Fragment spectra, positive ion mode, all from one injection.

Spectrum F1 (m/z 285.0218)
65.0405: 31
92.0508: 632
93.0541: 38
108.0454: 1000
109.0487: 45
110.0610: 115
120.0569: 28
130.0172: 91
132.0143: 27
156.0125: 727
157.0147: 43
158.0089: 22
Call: C10H9ClN4O2S, seen as [M+H]+. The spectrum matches Sulfachloropyridazine, c1cc(S(=O)(=O)Nc2ccc(Cl)nn2)ccc1N (MSI level 2). Compound class: Benzenoids / Benzene and substituted derivatives. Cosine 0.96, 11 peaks. Retention 175 s.
Assigned peaks: 108.0454 C6H6NO+ | 110.0610 C6H8NO+ | 120.0569 C6H6N3+ | 130.0172 C4H5ClN3+ | 156.0125 C6H6NO2S+

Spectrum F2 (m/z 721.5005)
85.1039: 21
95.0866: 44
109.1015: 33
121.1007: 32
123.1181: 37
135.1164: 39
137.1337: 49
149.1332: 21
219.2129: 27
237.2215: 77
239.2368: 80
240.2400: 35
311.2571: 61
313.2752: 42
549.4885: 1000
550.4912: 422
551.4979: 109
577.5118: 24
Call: Ion C38H74O10P+, likely [M+H]+ of C38H73O10P; structure open. Retention 322 s.
Assigned peaks: 95.0866 C7H11+ | 137.1337 C10H17+ | 237.2215 C16H29O+ | 239.2368 C16H31O+ | 313.2752 C19H37O3+ | 549.4885 C35H65O4+

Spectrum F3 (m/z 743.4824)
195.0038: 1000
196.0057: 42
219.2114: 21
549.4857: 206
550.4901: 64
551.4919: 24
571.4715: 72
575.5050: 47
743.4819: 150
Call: Ion C38H73NaO10P+, likely [M+Na]+ of C38H73O10P; structure open. Class: Glycerophospholipids. Retention 357 s.
Assigned peaks: 195.0038 C3H9NaO6P+ | 549.4857 C33H66NaO4+ | 743.4819 precursor

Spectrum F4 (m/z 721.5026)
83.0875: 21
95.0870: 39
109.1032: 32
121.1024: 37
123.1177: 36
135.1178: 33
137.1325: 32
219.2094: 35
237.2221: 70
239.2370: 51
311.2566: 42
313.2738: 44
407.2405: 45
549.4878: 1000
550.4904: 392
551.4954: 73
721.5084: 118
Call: Ion C38H74O10P+, likely [M+H]+ of C38H73O10P; structure open. Retention 360 s.
Assigned peaks: 237.2221 C16H29O+ | 239.2370 C16H31O+ | 313.2738 C19H37O3+ | 549.4878 C35H65O4+ | 721.5084 precursor

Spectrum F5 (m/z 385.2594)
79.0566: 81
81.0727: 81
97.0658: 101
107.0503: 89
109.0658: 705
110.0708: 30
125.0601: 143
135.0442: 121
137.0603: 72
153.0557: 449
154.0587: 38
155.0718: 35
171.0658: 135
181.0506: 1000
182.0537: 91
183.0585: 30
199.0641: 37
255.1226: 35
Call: Ion C21H37O6+, likely [M+H]+ of C21H36O6; structure open. Retention 361 s.
Assigned peaks: 97.0658 C6H9O+ | 107.0503 C7H7O+ | 109.0658 C7H9O+ | 125.0601 C7H9O2+ | 135.0442 C8H7O2+ | 137.0603 C8H9O2+ | 153.0557 C8H9O3+ | 171.0658 C8H11O4+ | 181.0506 C9H9O4+
Structure candidates for C21H36O6 [M+H]+, most likely first: 22% tributyl cyclohexane-1,2,3-tricarboxylate, CCCCOC(=O)C1CCCC(C(=O)OCCCC)C1C(=O)OCCCC | 15% tributyl cyclohexane-1,2,4-tricarboxylate, CCCCOC(=O)C1CCC(C(=O)OCCCC)C(C(=O)OCCCC)C1 | 9% tris(2-methylpropyl) cyclohexane-1,2,3-tricarboxylate, CC(C)COC(=O)C1CCCC(C(=O)OCC(C)C)C1C(=O)OCC(C)C | 6% tributyl cyclohexane-1,3,5-tricarboxylate, CCCCOC(=O)C1CC(C(=O)OCCCC)CC(C(=O)OCCCC)C1 | 6% tris(2-methylpropyl) cyclohexane-1,2,4-tricarboxylate, CC(C)COC(=O)C1CCC(C(=O)OCC(C)C)C(C(=O)OCC(C)C)C1 | 42% something else

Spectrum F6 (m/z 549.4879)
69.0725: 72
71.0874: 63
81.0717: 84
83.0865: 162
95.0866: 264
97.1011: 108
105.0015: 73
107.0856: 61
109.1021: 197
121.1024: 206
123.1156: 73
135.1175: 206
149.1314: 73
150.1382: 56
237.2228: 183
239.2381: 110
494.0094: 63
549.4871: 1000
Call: Ion C35H65O4+, likely [M+H-H2O]+ of C35H66O5; structure open. Class: Glycerolipids. Retention 391 s.
Assigned peaks: 83.0865 C6H11+ | 95.0866 C7H11+ | 97.1011 C7H13+ | 107.0856 C8H11+ | 109.1021 C8H13+ | 121.1024 C9H13+ | 135.1175 C10H15+ | 237.2228 C16H29O+ | 239.2381 C16H31O+ | 549.4871 precursor

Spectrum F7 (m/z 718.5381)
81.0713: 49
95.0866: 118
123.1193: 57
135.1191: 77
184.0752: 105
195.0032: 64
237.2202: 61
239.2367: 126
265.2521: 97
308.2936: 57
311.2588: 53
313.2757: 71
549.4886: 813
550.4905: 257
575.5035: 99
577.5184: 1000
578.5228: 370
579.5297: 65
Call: Composition C39H77NO8P+; not identified further. Retention 400 s.
Assigned peaks: 95.0866 C7H11+ | 239.2367 C16H31O+ | 311.2588 C19H35O3+ | 313.2757 C19H37O3+ | 549.4886 C35H65O4+ | 575.5035 C37H67O4+ | 577.5184 C37H69O4+

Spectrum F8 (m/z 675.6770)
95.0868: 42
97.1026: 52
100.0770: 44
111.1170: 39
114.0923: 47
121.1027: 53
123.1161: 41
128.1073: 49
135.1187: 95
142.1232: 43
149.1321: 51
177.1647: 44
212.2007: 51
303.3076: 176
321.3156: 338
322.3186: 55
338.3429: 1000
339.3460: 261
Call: Composition C44H87N2O2+; not identified further. Class: Fatty Acyls. Retention 412 s.
Assigned peaks: 95.0868 C7H11+ | 100.0770 C5H10NO+ | 114.0923 C6H12NO+ | 128.1073 C7H14NO+ | 142.1232 C8H16NO+ | 149.1321 C11H17+ | 177.1647 C13H21+ | 212.2007 C13H26NO+ | 321.3156 C22H41O+ | 338.3429 C22H44NO+

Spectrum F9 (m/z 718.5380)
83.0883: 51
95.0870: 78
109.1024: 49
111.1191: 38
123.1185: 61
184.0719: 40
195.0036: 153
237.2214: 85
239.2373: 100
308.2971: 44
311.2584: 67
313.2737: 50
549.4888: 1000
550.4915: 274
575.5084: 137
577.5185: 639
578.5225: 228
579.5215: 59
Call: [M+H]+ of PE 34:1, C39H76NO8P (rule-based lipid annotation). Retention 432 s.
Assigned peaks: 109.1024 C8H13+ | 237.2214 C16H29O+ | 239.2373 C16H31O+ | 308.2971 C20H38NO+ | 311.2584 C19H35O3+ | 313.2737 C19H37O3+ | 549.4888 C35H65O4+ | 575.5084 C37H67O4+ | 577.5185 C37H69O4+

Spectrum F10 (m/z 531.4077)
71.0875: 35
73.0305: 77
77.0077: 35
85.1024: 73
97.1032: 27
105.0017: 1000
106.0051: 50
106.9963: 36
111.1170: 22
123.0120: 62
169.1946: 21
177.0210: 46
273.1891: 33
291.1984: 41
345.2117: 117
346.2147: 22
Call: Ion C30H59O5S+, likely [M+H]+ of C30H58O5S; structure open. Class: Carboxylic acids and derivatives. Retention 451 s.
Assigned peaks: 85.1024 C6H13+ | 105.0017 C3H5O2S+ | 123.0120 C3H7O3S+ | 291.1984 C15H31O3S+ | 345.2117 C18H33O4S+
Structure candidates for C30H58O5S [M+H]+, most likely first: 44% Didodecyl 3,3'-sulphinylbispropionate, CCCCCCCCCCCCOC(=O)CC[S+]([O-])CCC(=O)OCCCCCCCCCCCC | 4% CCCCCCCCCCCCOC(=O)CCSCCC(=O)OCCCCCCC(O)CCCCC | 3% CCCCCCCCCCCCOC(=O)CCSCC(O)C(=O)OCCCCCCCCCCCC | 3% CCCCCCCCCCCCOC(=O)CCSCCC(=O)OCCCCCCCCCCCCO (in silico) | 46% something else

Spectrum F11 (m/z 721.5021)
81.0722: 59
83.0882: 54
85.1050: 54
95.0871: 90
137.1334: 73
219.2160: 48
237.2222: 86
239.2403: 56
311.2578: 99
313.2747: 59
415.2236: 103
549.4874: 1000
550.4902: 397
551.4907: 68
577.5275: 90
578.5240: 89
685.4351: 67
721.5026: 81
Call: Tentative composition C38H74O10P+. Retention 468 s.
Assigned peaks: 137.1334 C10H17+ | 237.2222 C16H29O+ | 311.2578 C19H35O3+ | 313.2747 C19H37O3+ | 549.4874 C35H65O4+ | 721.5026 precursor

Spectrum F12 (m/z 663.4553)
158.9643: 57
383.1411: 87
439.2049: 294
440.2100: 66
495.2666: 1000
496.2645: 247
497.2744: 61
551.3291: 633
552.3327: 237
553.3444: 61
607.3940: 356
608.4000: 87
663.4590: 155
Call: C42H63O4P, seen as [M+H]+. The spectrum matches Tris(2,4-di-tert-butylphenyl)phosphate, CC(C)(C)c1ccc(OP(=O)(Oc2ccc(C(C)(C)C)cc2C(C)(C)C)Oc2ccc(C(C)(C)C)cc2C(C)(C)C)c(C(C)(C)C)c1 (MSI level 2). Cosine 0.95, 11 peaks. Retention 525 s.
Assigned peaks: 383.1411 C22H24O4P+ | 439.2049 C26H32O4P+ | 495.2666 C30H40O4P+ | 551.3291 C34H48O4P+ | 607.3940 C38H56O4P+ loss of C4H8 | 663.4590 precursor

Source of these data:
MS platform: impact HD
Run type: blank
Title: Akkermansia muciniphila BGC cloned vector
